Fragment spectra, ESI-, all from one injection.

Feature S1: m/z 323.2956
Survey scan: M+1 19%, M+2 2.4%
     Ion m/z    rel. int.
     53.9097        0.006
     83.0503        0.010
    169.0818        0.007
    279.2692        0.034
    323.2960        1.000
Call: Composition C21H39O2-; not identified further. Confidence 0.98. Retention time: 42 s. Collision energy 77.
Possible structures for C21H40O2 [M-H]- (probability): CCCCCCC(C)CC1(C(=O)O)CCC(C)CC1CCCC: 0.14 | CCCCCCC(C)CC1(C(=O)O)CCCC(C)C1CCCC: 0.07 | CCCCCCC(C)CC1(C(=O)O)CCCCC1(C)CCCC: 0.04 | none of these: 0.75
Peak formulas, by exact mass: m/z 83.0503 C5H7O- | m/z 279.2692 C19H35O- (loss of C2H4O) | m/z 323.2960 C21H39O2- precursor

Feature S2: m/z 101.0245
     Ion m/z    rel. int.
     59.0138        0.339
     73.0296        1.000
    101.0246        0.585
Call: Ion C4H5O3-, likely [M-H]- of C4H6O3; structure open. Confidence 0.99. Retention time: 101 s. Collision energy 77.
Peak formulas, by exact mass: m/z 59.0138 C2H3O2- (loss of C2H2O) | m/z 73.0296 C3H5O2- (loss of CO) | m/z 101.0246 C4H5O3- precursor

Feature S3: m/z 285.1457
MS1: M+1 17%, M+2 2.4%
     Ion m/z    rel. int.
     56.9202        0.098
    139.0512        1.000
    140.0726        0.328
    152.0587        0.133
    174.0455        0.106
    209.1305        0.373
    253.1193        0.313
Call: Ion C13H21N2O5-, likely [M-H]- of C13H22N2O5; structure open. Class: Carboxylic acids and derivatives. Confidence 1.00. Retention time: 105 s. Collision energy 77.
Peak formulas, by exact mass: m/z 139.0512 C6H7N2O2- (loss of C7H14O3) | m/z 140.0726 C7H10NO2- (loss of C6H11NO3) | m/z 152.0587 C7H8N2O2-• | m/z 209.1305 C11H17N2O2- (loss of C2H4O3) | m/z 253.1193 C12H17N2O4- (loss of CH4O)

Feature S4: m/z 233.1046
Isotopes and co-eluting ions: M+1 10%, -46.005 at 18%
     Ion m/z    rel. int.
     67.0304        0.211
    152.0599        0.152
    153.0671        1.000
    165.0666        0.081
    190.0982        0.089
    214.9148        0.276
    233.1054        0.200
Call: Formula C11H14N4O2, ion [M-H]-. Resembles Cyclo(his-pro) (C1CCC2C(=O)NC(Cc3cnc[nH]3)C(=O)N12) but not peak for peak; possibly an isomer. Retention time: 110 s. Collision energy 77.
Peak formulas, by exact mass: m/z 67.0304 C3H3N2- (loss of C8H10N2O2) | m/z 152.0599 C7H8N2O2-• | m/z 153.0671 C7H9N2O2- (loss of C4H4N2) | m/z 165.0666 C8H9N2O2- (loss of C3H4N2) | m/z 190.0982 C10H12N3O- (loss of HNCO) | m/z 233.1054 C11H13N4O2- precursor

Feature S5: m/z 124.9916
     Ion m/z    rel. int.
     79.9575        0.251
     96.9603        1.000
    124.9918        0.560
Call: Ion C2H5O4S-, likely [M-H]- of C2H6O4S; structure open. Confidence 0.94. Retention time: 129 s. Collision energy 77.
Possible structures for C2H6O4S [M-H]- (probability): Isethionic acid, O=S(=O)(O)CCO: 0.30 | Ethyl sulfate, CCOS(=O)(=O)O: 0.23 | none of these: 0.47
Peak formulas, by exact mass: m/z 96.9603 HO4S- (loss of C2H4) | m/z 124.9918 C2H5O4S- precursor

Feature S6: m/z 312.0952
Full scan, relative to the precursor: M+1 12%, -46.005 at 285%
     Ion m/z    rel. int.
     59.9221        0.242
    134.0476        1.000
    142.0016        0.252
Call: Composition C11H14N5O6-; not identified further. Confidence 1.00. Retention time: 146 s. Collision energy 77.
Peak formulas, by exact mass: m/z 134.0476 C5H4N5- (loss of C6H10O6)

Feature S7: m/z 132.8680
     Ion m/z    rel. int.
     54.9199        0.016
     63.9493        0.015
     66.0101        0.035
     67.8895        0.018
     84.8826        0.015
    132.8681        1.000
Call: No annotation. Retention time: 287 s. Collision energy 77.

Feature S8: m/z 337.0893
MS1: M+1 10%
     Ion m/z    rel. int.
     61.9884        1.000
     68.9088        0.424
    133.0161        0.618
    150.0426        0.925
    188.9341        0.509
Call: Not annotated. Retention time: 297 s. Collision energy 77.

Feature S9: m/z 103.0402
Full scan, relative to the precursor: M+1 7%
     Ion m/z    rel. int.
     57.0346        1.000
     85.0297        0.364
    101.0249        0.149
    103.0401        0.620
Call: Composition C4H7O3-; not identified further. Confidence 1.00. Retention time: 421 s. Collision energy 77.
Peak formulas, by exact mass: m/z 57.0346 C3H5O- (loss of CH2O2) | m/z 85.0297 C4H5O2- (loss of H2O) | m/z 103.0401 C4H7O3- precursor

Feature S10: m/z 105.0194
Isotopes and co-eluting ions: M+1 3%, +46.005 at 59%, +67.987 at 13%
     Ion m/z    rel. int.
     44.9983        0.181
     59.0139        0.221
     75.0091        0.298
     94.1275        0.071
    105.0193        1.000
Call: Composition C3H5O4-; not identified further. Class: Organooxygen compounds. Confidence 1.00. Retention time: 473 s. Collision energy 77.
Peak formulas, by exact mass: m/z 44.9983 CHO2- (loss of C2H4O2) | m/z 59.0139 C2H3O2- (loss of CH2O2) | m/z 75.0091 C2H3O3- (loss of CH2O) | m/z 105.0193 C3H5O4- precursor

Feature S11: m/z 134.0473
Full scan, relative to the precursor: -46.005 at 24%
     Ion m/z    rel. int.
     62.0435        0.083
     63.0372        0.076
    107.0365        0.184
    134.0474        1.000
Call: Composition C5H4N5-; not identified further. Confidence 1.00. Retention time: 497 s. Collision energy 77.
Peak formulas, by exact mass: m/z 107.0365 C4H3N4- (loss of HCN) | m/z 134.0474 C5H4N5- precursor

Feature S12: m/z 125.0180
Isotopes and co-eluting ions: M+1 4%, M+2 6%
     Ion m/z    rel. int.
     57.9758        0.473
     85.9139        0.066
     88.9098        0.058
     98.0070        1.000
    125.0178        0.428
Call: Ion C5H5N2S-, likely [M-H]- of C5H6N2S; structure open. Confidence 0.97. Retention time: 521 s. Collision energy 77.
Possible structures for C5H6N2S [M-H]- (probability): 2-(Methylthio)pyrazine, CSc1cnccn1: 0.28 | none of these: 0.72
Peak formulas, by exact mass: m/z 57.9758 CNS- (loss of C4H5N) | m/z 98.0070 C4H4NS- (loss of HCN) | m/z 125.0178 C5H5N2S- precursor

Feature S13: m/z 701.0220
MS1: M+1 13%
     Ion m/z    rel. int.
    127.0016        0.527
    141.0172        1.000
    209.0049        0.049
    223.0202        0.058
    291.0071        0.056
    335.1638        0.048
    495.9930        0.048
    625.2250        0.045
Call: Unknown. Retention time: 549 s. Collision energy 77.

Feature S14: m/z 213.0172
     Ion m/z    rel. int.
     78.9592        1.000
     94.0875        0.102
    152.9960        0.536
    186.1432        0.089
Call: Composition C5H10O7P-; not identified further. Confidence 0.99. Retention time: 576 s. Collision energy 77.
Peak formulas, by exact mass: m/z 78.9592 O3P- (loss of C5H10O4) | m/z 152.9960 C3H6O5P- (loss of C2H4O2)

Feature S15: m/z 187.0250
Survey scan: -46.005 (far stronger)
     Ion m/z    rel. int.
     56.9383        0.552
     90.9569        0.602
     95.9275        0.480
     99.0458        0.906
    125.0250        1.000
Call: Composition C7H7O6-; not identified further. Confidence 1.00. Retention time: 676 s. Collision energy 77.
Peak formulas, by exact mass: m/z 99.0458 C5H7O2- (loss of C2O4) | m/z 125.0250 C6H5O3- (loss of CH2O3)

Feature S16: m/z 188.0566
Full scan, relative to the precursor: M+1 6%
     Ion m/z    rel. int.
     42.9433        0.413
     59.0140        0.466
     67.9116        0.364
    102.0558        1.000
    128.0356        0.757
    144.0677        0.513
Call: Composition C7H10NO5-; not identified further. Class: Carboxylic acids and derivatives. Confidence 1.00. Retention time: 709 s. Collision energy 77.
Peak formulas, by exact mass: m/z 59.0140 C2H3O2- (loss of C5H7NO3) | m/z 102.0558 C4H8NO2- (loss of C3H2O3) | m/z 128.0356 C5H6NO3- (loss of C2H4O2) | m/z 144.0677 C6H10NO3- (loss of CO2)

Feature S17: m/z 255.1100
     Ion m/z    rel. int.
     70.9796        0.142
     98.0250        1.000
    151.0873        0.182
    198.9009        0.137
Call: Composition C10H15N4O4-; not identified further. Confidence 0.92. Retention time: 744 s. Collision energy 77.
Peak formulas, by exact mass: m/z 98.0250 C4H4NO2- (loss of C6H11N3O2) | m/z 151.0873 C8H11N2O- (loss of C2H4N2O3)

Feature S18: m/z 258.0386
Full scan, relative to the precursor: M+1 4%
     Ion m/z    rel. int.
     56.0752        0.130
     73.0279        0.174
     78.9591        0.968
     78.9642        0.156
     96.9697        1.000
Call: Ion C6H13NO8P-, likely [M-H]- of C6H14NO8P; structure open. Confidence 0.95. Retention time: 818 s. Collision energy 77.
Possible structures for C6H14NO8P [M-H]- (probability): Glucosamine-1P, NC1C(OP(=O)(O)O)OC(CO)C(O)C1O: 0.22 | Glucosamine 6-phosphate, NC1C(O)OC(COP(=O)(O)O)C(O)C1O: 0.06 | glycero-3-phosphoserine, NC(COP(=O)(O)OCC(O)CO)C(=O)O: 0.04 | none of these: 0.68
Peak formulas, by exact mass: m/z 78.9591 O3P- (loss of C6H13NO5) | m/z 96.9697 H2O4P- (loss of C6H11NO4)

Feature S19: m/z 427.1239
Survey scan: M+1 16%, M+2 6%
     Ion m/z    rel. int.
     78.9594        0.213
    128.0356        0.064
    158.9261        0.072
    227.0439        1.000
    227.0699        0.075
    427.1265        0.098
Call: Best formula C13H25N4O10P as [M-H]-; not identified further. Retention time: 837 s. Collision energy 77.
Peak formulas, by exact mass: m/z 78.9594 O3P- | m/z 128.0356 C5H6NO3- | m/z 227.0439 C5H12N2O6P- | m/z 427.1265 C13H24N4O10P- precursor

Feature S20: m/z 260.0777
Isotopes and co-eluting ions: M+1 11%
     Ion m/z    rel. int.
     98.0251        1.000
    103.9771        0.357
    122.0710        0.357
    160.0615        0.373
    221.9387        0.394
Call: Composition C10H14NO7-; not identified further. Confidence 0.95. Retention time: 867 s. Collision energy 77.
Possible structures for C10H15NO7 [M-H]- (probability): 2-(3-carboxypropanoylamino)hexanedioic acid, O=C(O)CCCC(NC(=O)CCC(=O)O)C(=O)O: 0.37 | Hymexazol N-glucoside, Cc1cc(=O)n(C2OC(CO)C(O)C(O)C2O)o1: 0.13 | Hymexazol O-glucoside, Cc1cc(OC2OC(CO)C(O)C(O)C2O)no1: 0.07 | none of these: 0.43
Peak formulas, by exact mass: m/z 98.0251 C4H4NO2- (loss of C6H10O5) | m/z 160.0615 C6H10NO4- (loss of C4H4O3)

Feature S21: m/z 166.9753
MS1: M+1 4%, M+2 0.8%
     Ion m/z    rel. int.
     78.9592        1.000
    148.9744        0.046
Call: Ion C3H4O6P-, likely [M-H]- of C3H5O6P; structure open. Confidence 0.93. Retention time: 874 s. Collision energy 77.
Possible structures for C3H5O6P [M-H]- (probability): Phosphoenolpyruvate, C=C(OP(=O)(O)O)C(=O)O: 0.36 | Phosphonopyruvate, O=C(O)C(=O)CP(=O)(O)O: 0.04 | phosphono 2-hydroxyprop-2-enoate, C=C(O)C(=O)OP(=O)(O)O: 0.03 | none of these: 0.57
Peak formulas, by exact mass: m/z 78.9592 O3P- (loss of C3H4O3)

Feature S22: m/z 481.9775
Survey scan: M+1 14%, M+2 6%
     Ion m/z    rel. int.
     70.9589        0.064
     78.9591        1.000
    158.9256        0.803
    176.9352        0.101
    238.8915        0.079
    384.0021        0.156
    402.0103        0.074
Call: [M-H]-, C9H16N3O14P3, Nc1ccn(C2OC(COP(=O)(O)OP(=O)(O)OP(=O)(O)O)C(O)C2O)c(=O)n1, Cytidine triphosphate [level 2]. Retention time: 935 s. Collision energy 77.
Peak formulas, by exact mass: m/z 78.9591 O3P- metaphosphate | m/z 402.0103 C9H14N3O11P2- (loss of HPO3)

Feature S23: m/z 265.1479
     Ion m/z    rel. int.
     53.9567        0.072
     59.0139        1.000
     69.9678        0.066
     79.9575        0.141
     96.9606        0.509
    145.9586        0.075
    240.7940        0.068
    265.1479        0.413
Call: Ion C12H25O4S-, likely [M-H]- of C12H26O4S; structure open. Class: Organic sulfuric acids and derivatives. Confidence 0.91. Retention time: 1146 s. Collision energy 77.
Possible structures for C12H26O4S [M-H]- (probability): Dodecyl sulfate, CCCCCCCCCCCCOS(=O)(=O)O: 0.26 | none of these: 0.74
Peak formulas, by exact mass: m/z 59.0139 C2H3O2- | m/z 96.9606 HO4S- (loss of C12H24) | m/z 265.1479 C12H25O4S- precursor

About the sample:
Organism or sample type: Escherichia coli
Instrument: Thermo Orbitrap Exploris 240
Dose: 4x MIC
Time: 0 h
Strain: clinical isolate
Material: bacterial cell pellet
Dataset: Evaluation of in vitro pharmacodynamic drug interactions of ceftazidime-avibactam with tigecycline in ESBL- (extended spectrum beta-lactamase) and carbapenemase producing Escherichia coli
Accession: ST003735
